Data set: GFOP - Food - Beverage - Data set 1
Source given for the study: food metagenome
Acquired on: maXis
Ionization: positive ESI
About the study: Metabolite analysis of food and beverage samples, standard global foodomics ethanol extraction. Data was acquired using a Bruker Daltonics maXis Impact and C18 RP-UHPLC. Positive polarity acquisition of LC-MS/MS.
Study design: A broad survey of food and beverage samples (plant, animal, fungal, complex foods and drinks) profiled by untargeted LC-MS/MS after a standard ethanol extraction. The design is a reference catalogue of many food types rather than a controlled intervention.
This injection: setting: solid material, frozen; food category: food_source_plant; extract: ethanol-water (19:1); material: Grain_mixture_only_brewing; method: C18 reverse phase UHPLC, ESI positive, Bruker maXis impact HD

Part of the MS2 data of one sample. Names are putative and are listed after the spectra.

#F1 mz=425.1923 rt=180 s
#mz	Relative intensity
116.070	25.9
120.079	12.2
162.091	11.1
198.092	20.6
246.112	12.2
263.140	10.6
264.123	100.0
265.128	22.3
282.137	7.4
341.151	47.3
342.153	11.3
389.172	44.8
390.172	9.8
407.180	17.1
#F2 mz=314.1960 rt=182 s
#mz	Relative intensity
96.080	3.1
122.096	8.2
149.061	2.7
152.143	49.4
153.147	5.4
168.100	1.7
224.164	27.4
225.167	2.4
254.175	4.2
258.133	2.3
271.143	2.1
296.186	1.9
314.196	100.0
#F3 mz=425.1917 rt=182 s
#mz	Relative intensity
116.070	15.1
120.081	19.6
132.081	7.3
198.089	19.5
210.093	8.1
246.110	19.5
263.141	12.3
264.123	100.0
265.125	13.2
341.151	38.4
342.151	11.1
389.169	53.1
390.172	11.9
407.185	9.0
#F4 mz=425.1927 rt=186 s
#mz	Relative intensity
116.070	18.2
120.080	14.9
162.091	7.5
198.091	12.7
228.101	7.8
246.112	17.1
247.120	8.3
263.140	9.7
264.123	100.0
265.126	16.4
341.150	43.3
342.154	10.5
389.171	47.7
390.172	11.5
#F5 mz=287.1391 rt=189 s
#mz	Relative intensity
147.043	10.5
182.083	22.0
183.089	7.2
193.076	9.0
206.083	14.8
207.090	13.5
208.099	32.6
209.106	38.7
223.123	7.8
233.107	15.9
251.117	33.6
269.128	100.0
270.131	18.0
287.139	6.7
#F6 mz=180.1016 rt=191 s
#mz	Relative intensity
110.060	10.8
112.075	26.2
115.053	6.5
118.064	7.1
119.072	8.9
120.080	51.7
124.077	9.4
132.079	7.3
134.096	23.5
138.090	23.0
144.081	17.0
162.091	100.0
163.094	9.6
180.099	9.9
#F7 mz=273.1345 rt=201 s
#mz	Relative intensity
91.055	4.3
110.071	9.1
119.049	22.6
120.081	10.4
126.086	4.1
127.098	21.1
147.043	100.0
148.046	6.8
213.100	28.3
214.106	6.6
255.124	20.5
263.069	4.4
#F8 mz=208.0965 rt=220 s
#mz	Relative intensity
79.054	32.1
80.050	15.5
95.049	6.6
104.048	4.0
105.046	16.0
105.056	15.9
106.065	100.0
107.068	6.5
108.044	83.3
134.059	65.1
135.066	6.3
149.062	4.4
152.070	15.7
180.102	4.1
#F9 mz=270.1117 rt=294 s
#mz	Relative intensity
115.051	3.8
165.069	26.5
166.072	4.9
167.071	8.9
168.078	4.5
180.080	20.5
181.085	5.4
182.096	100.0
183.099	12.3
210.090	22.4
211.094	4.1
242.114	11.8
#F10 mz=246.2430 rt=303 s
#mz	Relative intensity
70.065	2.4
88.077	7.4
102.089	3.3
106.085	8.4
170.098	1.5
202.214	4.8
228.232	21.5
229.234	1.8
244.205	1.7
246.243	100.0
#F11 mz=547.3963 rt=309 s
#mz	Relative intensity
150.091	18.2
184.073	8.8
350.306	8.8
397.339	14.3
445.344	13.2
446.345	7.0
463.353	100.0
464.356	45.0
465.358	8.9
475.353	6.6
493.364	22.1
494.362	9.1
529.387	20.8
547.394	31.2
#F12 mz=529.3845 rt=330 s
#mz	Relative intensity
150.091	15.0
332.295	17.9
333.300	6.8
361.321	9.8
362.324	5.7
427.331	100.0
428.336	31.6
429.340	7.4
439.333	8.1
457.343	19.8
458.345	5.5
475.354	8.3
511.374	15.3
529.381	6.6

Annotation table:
F1 (425.1923): Ion C20H29N2O8+, likely [M+H]+ of C20H28N2O8; structure open. Class: Carboxylic acids and derivatives.
Chance of each structure for C20H28N2O8 [M+H]+: O=C(CNC(Cc1ccccc1)C(=O)N1CCCC1C(=O)O)C(O)C(O)C(O)CO (in silico) 0.19 | O=C(O)C1CCCN1C(=O)C(Cc1ccccc1)NCC1(O)OC(CO)C(O)C1O (in silico) 0.04 | not listed 0.77
F2 (314.1960): Peaks explained: 224.164 C13H22NO2+, 152.143 C10H18N+. C16H28NO5+ fits the precursor and fragments; [M+H]+ of C16H27NO5. Structure not assigned.
F3 (425.1917): Main product ions: 389.169 C20H25N2O6+, 341.151 C19H21N2O4+, 264.123 C14H18NO4+, 120.081 C8H10N+. Ion C20H29N2O8+, likely [M+H]+ of C20H28N2O8; structure open. Class: Carboxylic acids and derivatives. Confidence 0.98.
Chance of each structure for C20H28N2O8 [M+H]+: O=C(CNC(Cc1ccccc1)C(=O)N1CCCC1C(=O)O)C(O)C(O)C(O)CO (in silico) 0.19 | O=C(O)C1CCCN1C(=O)C(Cc1ccccc1)NCC1(O)OC(CO)C(O)C1O (in silico) 0.04 | not listed 0.77
F4 (425.1927): Fragments: 389.171 C20H25N2O6+, 341.150 C19H21N2O4+, 264.123 C14H18NO4+. Ion C20H29N2O8+, likely [M+H]+ of C20H28N2O8; structure open. Confidence 0.99.
Chance of each structure for C20H28N2O8 [M+H]+: O=C(CNC(Cc1ccccc1)C(=O)N1CCCC1C(=O)O)C(O)C(O)C(O)CO (in silico) 0.19 | O=C(O)C1CCCN1C(=O)C(Cc1ccccc1)NCC1(O)OC(CO)C(O)C1O (in silico) 0.04 | not listed 0.77
F5 (287.1391): Ion C16H19N2O3+, likely [M+H]+ of C16H18N2O3; structure open. Class: Harmala alkaloids.
Chance of each structure for C16H18N2O3 [M+H]+: 5-(9H-pyrido[3,4-b]indol-1-yl)pentane-1,2,5-triol, OCC(O)CCC(O)c1nccc2c1[nH]c1ccccc12 (in silico) 0.07 | CC(C(O)CO)C(O)c1nccc2c1[nH]c1ccccc12 (in silico) 0.05 | OCC(O)C(O)CCc1nccc2c1[nH]c1ccccc12 (in silico) 0.03 | not listed 0.85
F6 (180.1016): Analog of 5-acetyl-2,6-dimethyl-2,3-dihydro-1H-pyridin-4-one (CC(=O)C1=C(C)NC(C)CC1=O); mass difference +12.0000, +C. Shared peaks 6, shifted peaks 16. That gives C10H13NO2 ([M+H]+). The scaffold is a hypothesis.
F7 (273.1345): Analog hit: Coumaroyl agmatine | NC(N)=NCCCCNC(=O)C=Cc1ccc(O)cc1 | [M+H]+ | delta -4.0313 | -H4. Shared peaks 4, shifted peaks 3. That gives C14H16N4O2 ([M+H]+). The link is tentative.
F8 (208.0965): Ion formula C11H14NO3+; adduct and structure open.
F9 (270.1117): Ion C16H16NO3+, likely [M+H]+ of C16H15NO3; structure open. Confidence 0.95.
F10 (246.2430): Ion formula C14H32NO2+; adduct and structure open. Confidence 1.00.
F11 (547.3963): Main product ions: 493.364 C28H49N2O5+, 463.353 C27H47N2O4+. Ion C28H55N2O8+, likely [M+H]+ of C28H54N2O8; structure open. Confidence 0.90.
F12 (529.3845): Ion formula probably C28H53N2O7+.
